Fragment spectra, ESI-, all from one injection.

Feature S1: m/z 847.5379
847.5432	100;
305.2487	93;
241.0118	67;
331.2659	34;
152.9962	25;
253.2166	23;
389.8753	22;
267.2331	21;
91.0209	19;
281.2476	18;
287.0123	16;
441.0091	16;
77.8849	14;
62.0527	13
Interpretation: PI 17:1_18:1, C44H81O13P, [M-H]-; phosphatidylinositol by its class-specific fragments.
Fragment ions: 847.5432 C44H80O13P- precursor | 331.2659 C22H35O2- | 305.2487 C20H33O2- | 287.0123 C14H8O5P- | 281.2476 C18H33O2- | 267.2331 C17H31O2- | 253.2166 C16H29O2- | 241.0118 C6H10O8P- | 152.9962 C3H6O5P-

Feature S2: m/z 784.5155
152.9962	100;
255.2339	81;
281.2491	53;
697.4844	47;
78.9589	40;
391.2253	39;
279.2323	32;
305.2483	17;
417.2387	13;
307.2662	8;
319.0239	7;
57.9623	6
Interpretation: Level 3: PS 36:3 | C42H76NO10P | [M-H]-.
Fragment ions: 391.2253 C19H36O6P- | 305.2483 C20H33O2- | 281.2491 C18H33O2- | 279.2323 C18H31O2- | 255.2339 C16H31O2- | 152.9962 C3H6O5P- | 78.9589 O3P-

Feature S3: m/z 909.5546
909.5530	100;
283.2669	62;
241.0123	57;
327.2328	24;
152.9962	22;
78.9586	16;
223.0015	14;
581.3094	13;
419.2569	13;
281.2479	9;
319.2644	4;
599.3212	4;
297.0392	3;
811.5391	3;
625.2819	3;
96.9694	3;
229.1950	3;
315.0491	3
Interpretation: PI 40:6, C49H83O13P, [M-H]- (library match). Belongs to phosphatidylinositol. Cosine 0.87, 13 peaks.
Fragment ions: 909.5530 C49H82O13P- precursor | 581.3094 C27H50O11P- | 419.2569 C21H40O6P- | 327.2328 C22H31O2- | 315.0491 C9H16O10P- | 241.0123 C6H10O8P- | 223.0015 C6H8O7P- | 152.9962 C3H6O5P- | 78.9586 O3P-

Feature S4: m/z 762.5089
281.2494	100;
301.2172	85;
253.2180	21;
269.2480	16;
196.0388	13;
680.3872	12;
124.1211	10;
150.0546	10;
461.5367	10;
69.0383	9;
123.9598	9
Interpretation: PE 18:1_20:5, C43H74NO8P, [M-H]-; phosphatidylethanolamine by its class-specific fragments.
Fragment ions: 301.2172 C20H29O2- | 281.2494 C18H33O2- | 269.2480 C17H33O2- | 253.2180 C16H29O2- | 196.0388 C5H11NO5P-

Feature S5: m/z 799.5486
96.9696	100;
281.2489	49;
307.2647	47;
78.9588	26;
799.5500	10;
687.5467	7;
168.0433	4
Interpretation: phosphatidylglycerol (or its isomer BMP); PG 18:1_20:2; C44H81O10P; [M-H]-. Chain lengths come from the fragments; sn-positions and double-bond positions are open.
Fragment ions: 799.5500 C44H80O10P- precursor | 687.5467 C43H76O4P- | 307.2647 C20H35O2- | 281.2489 C18H33O2- | 96.9696 H2O4P- | 78.9588 O3P-

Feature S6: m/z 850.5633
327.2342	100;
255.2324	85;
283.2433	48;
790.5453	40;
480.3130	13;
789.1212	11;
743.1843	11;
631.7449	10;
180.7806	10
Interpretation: Head-group and chain ions give phosphatidylcholine: PC 16:0_22:6, C46H80NO8P, [M+HCOO]-.
Fragment ions: 480.3130 C30H42NO4- | 327.2342 C22H31O2- | 283.2433 C21H31- | 255.2324 C16H31O2-

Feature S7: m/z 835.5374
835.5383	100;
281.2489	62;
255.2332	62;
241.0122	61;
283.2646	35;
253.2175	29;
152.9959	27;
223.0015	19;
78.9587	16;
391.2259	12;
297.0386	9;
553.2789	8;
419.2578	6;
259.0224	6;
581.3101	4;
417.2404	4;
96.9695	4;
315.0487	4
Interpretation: Level 3: PI 34:1 | C43H81O13P | [M-H]-.
Fragment ions: 835.5383 C43H80O13P- precursor | 581.3101 C27H50O11P- | 553.2789 C25H46O11P- | 417.2404 C21H38O6P- | 391.2259 C19H36O6P- | 315.0487 C9H16O10P- | 297.0386 C9H14O9P- | 283.2646 C18H35O2- | 281.2489 C18H33O2- | 259.0224 C6H12O9P- | 255.2332 C16H31O2- | 253.2175 C16H29O2- | 241.0122 C6H10O8P- | 223.0015 C6H8O7P- | 152.9959 C3H6O5P- | 96.9695 H2O4P- | 78.9587 O3P-

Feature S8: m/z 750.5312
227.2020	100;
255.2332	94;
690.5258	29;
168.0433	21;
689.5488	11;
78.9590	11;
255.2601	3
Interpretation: Likely formula C38H76NO8P ([M+HCOO]-, ion C39H77NO10P-). Class: Glycerophospholipids.
Fragment ions: 255.2332 C16H31O2- | 227.2020 C14H27O2- | 168.0433 C4H11NO4P- | 78.9590 O3P-

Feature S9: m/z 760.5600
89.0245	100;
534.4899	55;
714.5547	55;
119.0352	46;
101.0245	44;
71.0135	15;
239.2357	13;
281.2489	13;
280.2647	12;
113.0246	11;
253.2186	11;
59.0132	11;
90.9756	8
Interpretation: Composition C41H78NO11-; not identified further.
Fragment ions: 714.5547 C40H76NO9- loss of CH2O2 | 534.4899 C34H64NO3- | 281.2489 C18H33O2- | 280.2647 C18H34NO- | 253.2186 C16H29O2- | 119.0352 C4H7O4- | 113.0246 C5H5O3- | 101.0245 C4H5O3- | 89.0245 C3H5O3- | 71.0135 C3H3O2- | 59.0132 C2H3O2-

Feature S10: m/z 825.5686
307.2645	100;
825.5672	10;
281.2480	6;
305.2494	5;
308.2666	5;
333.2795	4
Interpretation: Level 3: PG 20:2_20:2 | C46H83O10P | [M-H]-.
Fragment ions: 825.5672 C46H82O10P- precursor | 333.2795 C22H37O2- | 307.2645 C20H35O2- | 305.2494 C20H33O2- | 281.2480 C18H33O2-

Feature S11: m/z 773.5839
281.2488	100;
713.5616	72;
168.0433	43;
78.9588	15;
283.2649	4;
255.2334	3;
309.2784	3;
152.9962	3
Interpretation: sphingomyelin; SM 36:2;O2; C41H81N2O6P; [M+HCOO]-.
Fragment ions: 713.5616 C40H78N2O6P- loss of C2H4O2 | 281.2488 C18H33O2- | 168.0433 C4H11NO4P- | 78.9588 O3P-

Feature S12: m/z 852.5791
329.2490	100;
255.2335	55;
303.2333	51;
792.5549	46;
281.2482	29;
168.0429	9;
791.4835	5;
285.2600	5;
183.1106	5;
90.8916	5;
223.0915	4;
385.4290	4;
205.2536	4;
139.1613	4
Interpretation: PC 38:5, C46H82NO8P, [M+HCOO]-; phosphatidylcholine by its class-specific fragments.
Fragment ions: 792.5549 C45H79NO8P- loss of C2H4O2 | 329.2490 C22H33O2- | 303.2333 C20H31O2- | 285.2600 C21H33- | 281.2482 C18H33O2- | 255.2335 C16H31O2- | 168.0429 C4H11NO4P-

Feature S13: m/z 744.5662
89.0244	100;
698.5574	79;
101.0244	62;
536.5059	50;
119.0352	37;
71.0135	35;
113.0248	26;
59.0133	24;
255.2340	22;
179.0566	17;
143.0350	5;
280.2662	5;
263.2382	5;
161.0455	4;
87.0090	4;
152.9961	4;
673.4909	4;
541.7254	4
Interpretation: Likely formula C40H77NO8 ([M+HCOO]-, ion C41H78NO10-).
Fragment ions: 698.5574 C40H76NO8- loss of CH2O2 | 536.5059 C34H66NO3- | 280.2662 C18H34NO- | 263.2382 C18H31O- | 255.2340 C16H31O2- | 179.0566 C6H11O6- | 161.0455 C6H9O5- | 143.0350 C6H7O4- | 119.0352 C4H7O4- | 113.0248 C5H5O3- | 101.0244 C4H5O3- | 89.0244 C3H5O3- | 87.0090 C3H3O3- | 71.0135 C3H3O2- | 59.0133 C2H3O2-

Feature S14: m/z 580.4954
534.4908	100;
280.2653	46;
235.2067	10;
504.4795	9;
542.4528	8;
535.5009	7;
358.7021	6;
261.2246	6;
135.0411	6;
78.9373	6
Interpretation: Composition C35H66NO5-; not identified further. Class: Fatty Acyls.
Fragment ions: 534.4908 C34H64NO3- loss of CH2O2 | 504.4795 C33H62NO2- loss of C2H4O3 | 280.2653 C18H34NO- | 235.2067 C16H27O-

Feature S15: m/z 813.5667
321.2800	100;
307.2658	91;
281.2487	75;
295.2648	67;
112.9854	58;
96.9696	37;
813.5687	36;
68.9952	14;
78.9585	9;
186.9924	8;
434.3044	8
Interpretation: Likely formula C45H83O10P ([M-H]-, ion C45H82O10P-). Class: Glycerophospholipids.
Fragment ions: 813.5687 C45H82O10P- precursor | 321.2800 C21H37O2- | 307.2658 C20H35O2- | 295.2648 C19H35O2- | 281.2487 C18H33O2- | 96.9696 H2O4P- | 78.9585 O3P-

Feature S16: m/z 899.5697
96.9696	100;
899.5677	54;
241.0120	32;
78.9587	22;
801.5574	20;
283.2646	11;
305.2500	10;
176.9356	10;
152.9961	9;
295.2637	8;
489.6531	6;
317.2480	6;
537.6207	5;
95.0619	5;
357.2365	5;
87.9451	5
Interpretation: Likely formula C48H85O13P ([M-H]-, ion C48H84O13P-). Class: Glycerophospholipids.
Fragment ions: 899.5677 C48H84O13P- precursor | 317.2480 C21H33O2- | 305.2500 C20H33O2- | 295.2637 C19H35O2- | 283.2646 C18H35O2- | 241.0120 C6H10O8P- | 152.9961 C3H6O5P- | 96.9696 H2O4P- | 78.9587 O3P-

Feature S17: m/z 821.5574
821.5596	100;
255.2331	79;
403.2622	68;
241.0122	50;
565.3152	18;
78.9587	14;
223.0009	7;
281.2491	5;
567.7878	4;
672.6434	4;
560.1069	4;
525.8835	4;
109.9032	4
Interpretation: Composition C43H82O12P-; not identified further. Class: Glycerophospholipids.
Fragment ions: 821.5596 C43H82O12P- precursor | 565.3152 C27H50O10P- | 403.2622 C21H40O5P- | 281.2491 C18H33O2- | 255.2331 C16H31O2- | 241.0122 C6H10O8P- | 223.0009 C6H8O7P- | 78.9587 O3P-

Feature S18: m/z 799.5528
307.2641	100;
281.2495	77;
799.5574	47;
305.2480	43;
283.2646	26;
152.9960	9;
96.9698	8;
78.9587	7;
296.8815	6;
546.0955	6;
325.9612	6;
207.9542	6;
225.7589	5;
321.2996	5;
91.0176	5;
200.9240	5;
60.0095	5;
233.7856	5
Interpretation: Fragments are those of a phosphatidylglycerol (or its isomer BMP). Mass fits PG 38:3, C44H81O10P, as [M-H]-.
Fragment ions: 799.5574 C44H80O10P- precursor | 307.2641 C20H35O2- | 305.2480 C20H33O2- | 283.2646 C18H35O2- | 281.2495 C18H33O2- | 152.9960 C3H6O5P- | 96.9698 H2O4P- | 78.9587 O3P-

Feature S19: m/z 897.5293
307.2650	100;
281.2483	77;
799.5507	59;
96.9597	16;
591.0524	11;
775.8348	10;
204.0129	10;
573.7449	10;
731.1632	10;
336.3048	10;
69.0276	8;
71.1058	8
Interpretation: Lipid PI 36:2 (C45H83O13P, [M+Cl]-); chains and positions are not fixed. Another ion of the same compound would help confirm this.
Fragment ions: 799.5507 C45H80ClO9- loss of H3PO4 | 307.2650 C20H35O2- | 281.2483 C18H33O2-

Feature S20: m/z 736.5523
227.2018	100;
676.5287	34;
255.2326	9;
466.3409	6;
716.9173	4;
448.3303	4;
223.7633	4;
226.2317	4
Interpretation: Composition C39H79NO9P-; not identified further. Class: Glycerophospholipids.
Fragment ions: 676.5287 C37H75NO7P- loss of C2H4O2 | 255.2326 C16H31O2- | 227.2018 C14H27O2-

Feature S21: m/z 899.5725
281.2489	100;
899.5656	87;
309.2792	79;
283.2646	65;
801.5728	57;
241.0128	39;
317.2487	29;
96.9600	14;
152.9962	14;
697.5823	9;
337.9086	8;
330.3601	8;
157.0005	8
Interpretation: [M-H]- of PI 18:0_21:4, C48H85O13P (rule-based lipid annotation). Chain lengths come from the fragments; sn-positions and double-bond positions are open.
Fragment ions: 899.5656 C48H84O13P- precursor | 317.2487 C21H33O2- | 309.2792 C20H37O2- | 283.2646 C18H35O2- | 281.2489 C18H33O2- | 241.0128 C6H10O8P- | 152.9962 C3H6O5P-

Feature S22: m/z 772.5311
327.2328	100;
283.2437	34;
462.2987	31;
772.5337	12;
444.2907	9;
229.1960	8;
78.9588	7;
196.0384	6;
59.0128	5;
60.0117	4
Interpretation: Composition C45H75NO7P-; not identified further. Class: Glycerophospholipids.
Fragment ions: 772.5337 C45H75NO7P- precursor | 462.2987 C23H45NO6P- | 444.2907 C23H43NO5P- | 327.2328 C22H31O2- | 283.2437 C21H31- | 229.1960 C17H25- | 196.0384 C5H11NO5P- | 78.9588 O3P-

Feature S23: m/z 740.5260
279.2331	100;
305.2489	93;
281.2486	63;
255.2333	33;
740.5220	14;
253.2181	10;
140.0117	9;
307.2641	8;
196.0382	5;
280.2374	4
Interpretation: Fragments are those of a phosphatidylethanolamine. Mass fits PE 36:3, C41H76NO8P, as [M-H]-. Sum composition; the individual chains are not resolved.
Fragment ions: 740.5220 C41H75NO8P- precursor | 307.2641 C20H35O2- | 305.2489 C20H33O2- | 281.2486 C18H33O2- | 279.2331 C18H31O2- | 255.2333 C16H31O2- | 253.2181 C16H29O2- | 196.0382 C5H11NO5P- | 140.0117 C2H7NO4P-

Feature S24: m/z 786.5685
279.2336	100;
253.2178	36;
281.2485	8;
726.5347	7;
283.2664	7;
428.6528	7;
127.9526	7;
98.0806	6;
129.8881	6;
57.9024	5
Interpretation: Likely formula C42H80NO7P ([M+HCOO]-, ion C43H81NO9P-). Class: Glycerophospholipids.
Fragment ions: 281.2485 C18H33O2- | 279.2336 C18H31O2- | 253.2178 C16H29O2-

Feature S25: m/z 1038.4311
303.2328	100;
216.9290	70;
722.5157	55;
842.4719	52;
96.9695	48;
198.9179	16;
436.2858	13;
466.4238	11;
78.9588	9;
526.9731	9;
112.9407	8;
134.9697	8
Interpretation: Unknown.

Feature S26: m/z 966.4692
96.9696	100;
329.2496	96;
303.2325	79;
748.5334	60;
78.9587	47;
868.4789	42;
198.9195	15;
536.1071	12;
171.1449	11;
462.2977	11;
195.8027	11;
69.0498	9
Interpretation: Unknown.

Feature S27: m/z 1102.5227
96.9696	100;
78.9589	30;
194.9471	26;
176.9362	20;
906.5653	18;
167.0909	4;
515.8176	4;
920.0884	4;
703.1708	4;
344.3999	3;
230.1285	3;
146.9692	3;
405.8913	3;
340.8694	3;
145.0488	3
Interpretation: Unknown.

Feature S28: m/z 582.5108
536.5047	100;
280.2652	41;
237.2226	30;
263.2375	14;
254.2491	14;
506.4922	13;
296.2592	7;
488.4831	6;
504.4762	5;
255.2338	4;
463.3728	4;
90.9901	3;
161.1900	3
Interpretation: Composition C35H68NO5-; not identified further. Class: Sphingolipids.
Fragment ions: 536.5047 C34H66NO3- loss of CH2O2 | 506.4922 C33H64NO2- loss of C2H4O3 | 488.4831 C33H62NO- loss of C2H6O4 | 296.2592 C18H34NO2- | 280.2652 C18H34NO- | 263.2375 C18H31O- | 255.2338 C16H31O2- | 254.2491 C16H32NO- | 237.2226 C16H29O-

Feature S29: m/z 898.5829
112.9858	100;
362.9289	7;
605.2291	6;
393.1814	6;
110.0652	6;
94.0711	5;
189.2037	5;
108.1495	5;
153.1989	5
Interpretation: Composition C46H86NNaO12P-; not identified further. Another ion of the same compound would help confirm this.
Fragment ions: 393.1814 C19H31NaO5P- | 112.9858 C2H2NaO4-

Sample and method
Sample origin: Homo sapiens
Instrument: Thermo Q Exactive Orbitrap
Strain: LNCaP AI
Extract: butanol-methanol (1:1)
Material: LNCaP AI cells
Method: negative polarity, reversed-phase C18
Run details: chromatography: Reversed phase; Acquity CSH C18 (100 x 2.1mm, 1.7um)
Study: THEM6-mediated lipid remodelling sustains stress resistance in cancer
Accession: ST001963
